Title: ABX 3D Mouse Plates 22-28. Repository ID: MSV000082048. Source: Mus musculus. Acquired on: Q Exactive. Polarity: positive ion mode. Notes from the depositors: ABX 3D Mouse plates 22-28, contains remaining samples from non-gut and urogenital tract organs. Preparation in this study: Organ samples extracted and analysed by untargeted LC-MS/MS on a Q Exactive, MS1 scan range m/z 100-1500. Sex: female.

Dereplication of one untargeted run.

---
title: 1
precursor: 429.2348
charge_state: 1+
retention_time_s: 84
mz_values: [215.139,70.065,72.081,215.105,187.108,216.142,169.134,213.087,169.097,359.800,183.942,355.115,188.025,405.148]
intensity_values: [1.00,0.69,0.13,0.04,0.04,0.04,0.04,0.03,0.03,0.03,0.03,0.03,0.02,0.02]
Ion C19H33N4O7+, likely [M+H]+ of C19H32N4O7; structure open. Confidence 1.00.
Peak assignments: 215.139: C10H19N2O3+; 187.108: C8H15N2O3+; 72.081: C4H10N+; 70.065: C4H8N+
Ranked candidates for C19H32N4O7 [M+H]+: CC(C)C(N)C(=O)NC(CC(=O)O)C(=O)N1CCCC1C(=O)NC(C(=O)O)C(C)C (in silico) (0.22); other (0.78)

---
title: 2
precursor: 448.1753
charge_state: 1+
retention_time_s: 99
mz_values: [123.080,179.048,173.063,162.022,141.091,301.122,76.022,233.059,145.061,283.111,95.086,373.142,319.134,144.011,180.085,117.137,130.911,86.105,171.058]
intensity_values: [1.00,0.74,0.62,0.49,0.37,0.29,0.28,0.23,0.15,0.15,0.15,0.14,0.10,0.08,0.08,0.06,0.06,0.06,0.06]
The ion is C18H30N3O8S+. Class: Carboxylic acids and derivatives. Confidence 0.99.
Peak assignments: 301.122: C13H21N2O4S+; 283.111: C13H19N2O3S+; 180.085: C10H14NS+; 179.048: C5H11N2O3S+; 173.063: C8H13O2S+; 171.058: C7H11N2OS+; 162.022: C5H8NO3S+; 145.061: C5H9N2O3+; 144.011: C5H6NO2S+; 141.091: C8H13O2+; 123.080: C8H11O+; 95.086: C7H11+; 76.022: C2H6NS+

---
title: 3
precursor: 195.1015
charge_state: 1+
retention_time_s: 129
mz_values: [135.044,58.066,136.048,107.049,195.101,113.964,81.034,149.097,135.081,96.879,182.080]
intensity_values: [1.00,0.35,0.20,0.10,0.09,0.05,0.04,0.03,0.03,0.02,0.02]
Ion C11H15O3+, likely [M+H]+ of C11H14O3; structure open. Confidence 0.95.
Peak assignments: 195.101: precursor; 135.044: C8H7O2+ loss of C3H8O; 107.049: C7H7O+ loss of C4H8O2

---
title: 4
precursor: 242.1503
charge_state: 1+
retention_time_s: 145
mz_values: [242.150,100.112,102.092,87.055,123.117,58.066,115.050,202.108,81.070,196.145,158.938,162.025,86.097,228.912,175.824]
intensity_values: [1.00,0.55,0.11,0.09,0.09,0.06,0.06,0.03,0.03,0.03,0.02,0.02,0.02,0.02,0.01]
Best ion formula, uncertain: C11H20N3O3+. Confidence 0.66.
Peak assignments: 242.150: precursor; 196.145: C10H18N3O+ loss of CH2O2; 123.117: C9H15+; 115.050: C4H7N2O2+; 102.092: C5H12NO+; 100.112: C6H14N+; 87.055: C3H7N2O+; 81.070: C6H9+; 58.066: C3H8N+

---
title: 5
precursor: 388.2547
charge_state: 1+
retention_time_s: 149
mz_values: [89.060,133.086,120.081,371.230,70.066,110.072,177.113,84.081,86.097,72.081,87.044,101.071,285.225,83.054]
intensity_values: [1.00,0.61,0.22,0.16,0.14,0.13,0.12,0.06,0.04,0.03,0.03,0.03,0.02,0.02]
The ion is C16H38NO9+. Confidence 0.99.
Peak assignments: 177.113: C8H17O4+; 133.086: C6H13O3+; 89.060: C4H9O2+

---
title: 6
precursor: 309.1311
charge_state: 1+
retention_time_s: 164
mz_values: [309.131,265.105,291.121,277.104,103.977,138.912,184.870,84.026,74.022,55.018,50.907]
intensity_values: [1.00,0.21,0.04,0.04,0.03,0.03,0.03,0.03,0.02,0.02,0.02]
The ion is C14H22NaO6+. Confidence 0.91.
Peak assignments: 309.131: precursor; 291.121: C14H20NaO5+ loss of H2O; 277.104: C13H18NaO5+ loss of CH4O; 265.105: C12H18NaO5+ loss of C2H4O; 55.018: C3H3O+
Ranked candidates for C14H22O6 [M+Na]+: COC(=O)C1C(=O)CCC(OC)C1CCC1OCCO1 (0.09); 2-[2-[2-[2-(2-hydroxyethoxy)ethoxy]phenoxy]ethoxy]ethanol, OCCOCCOc1ccccc1OCCOCCO (0.04); other (0.87)

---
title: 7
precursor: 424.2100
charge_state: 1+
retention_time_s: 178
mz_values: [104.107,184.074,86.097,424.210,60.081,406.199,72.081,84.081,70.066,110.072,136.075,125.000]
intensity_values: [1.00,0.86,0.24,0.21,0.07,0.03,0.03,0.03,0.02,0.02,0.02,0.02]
Ion C18H35NO8P+, likely [M+H]+ of C18H34NO8P; structure open. Class: Glycerophospholipids. Confidence 0.91.
Peak assignments: 424.210: precursor; 184.074: C5H15NO4P+; 104.107: C5H14NO+; 86.097: C5H12N+; 60.081: C3H10N+

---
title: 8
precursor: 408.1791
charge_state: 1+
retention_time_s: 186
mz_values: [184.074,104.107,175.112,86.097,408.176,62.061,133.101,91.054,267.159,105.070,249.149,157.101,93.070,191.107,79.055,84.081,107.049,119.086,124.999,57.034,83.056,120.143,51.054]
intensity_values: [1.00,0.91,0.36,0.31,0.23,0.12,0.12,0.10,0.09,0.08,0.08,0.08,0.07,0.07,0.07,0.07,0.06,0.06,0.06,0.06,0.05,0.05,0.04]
Level 4: C17H22FN7O4 | [M+H]+.
Peak assignments: 408.176: precursor; 191.107: C12H15O2+; 175.112: C12H15O+; 157.101: C12H13+; 133.101: C10H13+; 107.049: C7H7O+; 105.070: C8H9+; 104.107: C5H14NO+; 93.070: C7H9+; 91.054: C7H7+; 86.097: C5H12N+; 84.081: C5H10N+; 62.061: C2H8NO+; 57.034: C3H5O+

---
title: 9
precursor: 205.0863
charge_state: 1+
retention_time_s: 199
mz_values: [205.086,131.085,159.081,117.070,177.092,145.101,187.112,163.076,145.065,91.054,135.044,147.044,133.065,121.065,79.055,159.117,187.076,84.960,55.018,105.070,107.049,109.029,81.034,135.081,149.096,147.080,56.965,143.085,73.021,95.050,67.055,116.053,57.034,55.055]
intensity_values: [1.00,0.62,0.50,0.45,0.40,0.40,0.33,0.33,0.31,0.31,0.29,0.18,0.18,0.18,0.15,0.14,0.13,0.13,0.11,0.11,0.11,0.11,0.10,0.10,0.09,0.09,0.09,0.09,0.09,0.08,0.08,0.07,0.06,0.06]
The ion is C12H13O3+. Confidence 1.00.
Peak assignments: 205.086: precursor; 187.076: C12H11O2+ loss of H2O; 177.092: C11H13O2+ loss of CO; 163.076: C10H11O2+ loss of C2H2O; 159.081: C11H11O+ loss of CH2O2; 149.096: C10H13O+ loss of C2O2; 147.080: C10H11O+ loss of C2H2O2; 147.044: C9H7O2+ loss of C3H6O; 145.065: C10H9O+ loss of C2H4O2; 143.085: C11H11+ loss of CH2O3; 135.081: C9H11O+ loss of C3H2O2; 135.044: C8H7O2+ loss of C4H6O; 133.065: C9H9O+ loss of C3H4O2; 131.085: C10H11+ loss of C2H2O3; 121.065: C8H9O+ loss of C4H4O2; 117.070: C9H9+ loss of C3H4O3; 109.029: C6H5O2+ loss of C6H8O; 107.049: C7H7O+ loss of C5H6O2; 105.070: C8H9+; 95.050: C6H7O+; 91.054: C7H7+; 81.034: C5H5O+; 79.055: C6H7+; 67.055: C5H7+; 57.034: C3H5O+; 55.055: C4H7+; 55.018: C3H3O+

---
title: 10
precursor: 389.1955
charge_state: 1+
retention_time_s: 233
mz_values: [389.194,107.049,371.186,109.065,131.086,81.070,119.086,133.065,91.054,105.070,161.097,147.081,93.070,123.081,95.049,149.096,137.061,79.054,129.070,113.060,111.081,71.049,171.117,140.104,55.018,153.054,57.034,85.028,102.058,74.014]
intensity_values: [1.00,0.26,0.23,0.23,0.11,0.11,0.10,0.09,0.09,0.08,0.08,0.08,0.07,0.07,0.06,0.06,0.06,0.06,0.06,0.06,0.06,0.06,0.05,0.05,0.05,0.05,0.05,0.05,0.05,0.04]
The ion is C22H29O6+. Confidence 0.99.
Peak assignments: 389.194: precursor; 371.186: C22H27O5+ loss of H2O; 171.117: C13H15+; 161.097: C11H13O+; 153.054: C8H9O3+; 149.096: C10H13O+; 147.081: C10H11O+; 137.061: C8H9O2+; 133.065: C9H9O+; 131.086: C10H11+; 129.070: C10H9+; 123.081: C8H11O+; 119.086: C9H11+; 113.060: C6H9O2+; 111.081: C7H11O+; 109.065: C7H9O+; 107.049: C7H7O+; 105.070: C8H9+; 95.049: C6H7O+; 93.070: C7H9+; 91.054: C7H7+; 85.028: C4H5O2+; 81.070: C6H9+; 79.054: C6H7+; 71.049: C4H7O+; 57.034: C3H5O+; 55.018: C3H3O+

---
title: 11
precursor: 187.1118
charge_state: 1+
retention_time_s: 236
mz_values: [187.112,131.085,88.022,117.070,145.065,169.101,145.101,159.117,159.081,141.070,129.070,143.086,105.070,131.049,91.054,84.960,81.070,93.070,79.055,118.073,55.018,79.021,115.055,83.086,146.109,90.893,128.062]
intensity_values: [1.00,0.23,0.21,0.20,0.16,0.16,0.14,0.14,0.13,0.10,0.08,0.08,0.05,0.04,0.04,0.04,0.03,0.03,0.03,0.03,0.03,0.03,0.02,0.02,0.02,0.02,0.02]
The ion is C13H15O+. Confidence 0.99.
Peak assignments: 187.112: precursor; 169.101: C13H13+ loss of H2O; 159.117: C12H15+ loss of CO; 159.081: C11H11O+ loss of C2H4; 145.101: C11H13+ loss of C2H2O; 145.065: C10H9O+ loss of C3H6; 143.086: C11H11+ loss of C2H4O; 141.070: C11H9+ loss of C2H6O; 131.085: C10H11+ loss of C3H4O; 131.049: C9H7O+ loss of C4H8; 129.070: C10H9+ loss of C3H6O; 117.070: C9H9+ loss of C4H6O; 115.055: C9H7+ loss of C4H8O; 105.070: C8H9+ loss of C5H6O; 93.070: C7H9+ loss of C6H6O; 91.054: C7H7+ loss of C6H8O; 83.086: C6H11+; 81.070: C6H9+; 79.055: C6H7+; 55.018: C3H3O+

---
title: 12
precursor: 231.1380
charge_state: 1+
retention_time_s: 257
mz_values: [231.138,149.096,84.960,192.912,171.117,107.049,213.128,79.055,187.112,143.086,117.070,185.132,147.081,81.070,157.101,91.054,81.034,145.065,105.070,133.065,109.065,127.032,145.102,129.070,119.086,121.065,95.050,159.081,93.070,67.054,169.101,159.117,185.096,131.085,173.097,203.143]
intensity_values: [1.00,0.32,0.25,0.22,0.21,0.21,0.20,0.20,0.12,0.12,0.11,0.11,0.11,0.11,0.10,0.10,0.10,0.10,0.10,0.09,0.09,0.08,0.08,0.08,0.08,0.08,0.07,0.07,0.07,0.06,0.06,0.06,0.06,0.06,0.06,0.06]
The ion is C15H19O2+. Confidence 0.99.
Peak assignments: 231.138: precursor; 213.128: C15H17O+ loss of H2O; 203.143: C14H19O+ loss of CO; 187.112: C13H15O+ loss of C2H4O; 185.132: C14H17+ loss of CH2O2; 185.096: C13H13O+ loss of C2H6O; 173.097: C12H13O+ loss of C3H6O; 171.117: C13H15+ loss of C2H4O2; 169.101: C13H13+ loss of C2H6O2; 159.117: C12H15+ loss of C3H4O2; 159.081: C11H11O+ loss of C4H8O; 157.101: C12H13+ loss of C3H6O2; 149.096: C10H13O+ loss of C5H6O; 147.081: C10H11O+ loss of C5H8O; 145.102: C11H13+ loss of C4H6O2; 145.065: C10H9O+ loss of C5H10O; 143.086: C11H11+ loss of C4H8O2; 133.065: C9H9O+ loss of C6H10O; 131.085: C10H11+; 129.070: C10H9+; 121.065: C8H9O+; 119.086: C9H11+; 117.070: C9H9+; 109.065: C7H9O+; 107.049: C7H7O+; 105.070: C8H9+; 95.050: C6H7O+; 93.070: C7H9+; 91.054: C7H7+; 81.070: C6H9+; 81.034: C5H5O+; 79.055: C6H7+; 67.054: C5H7+
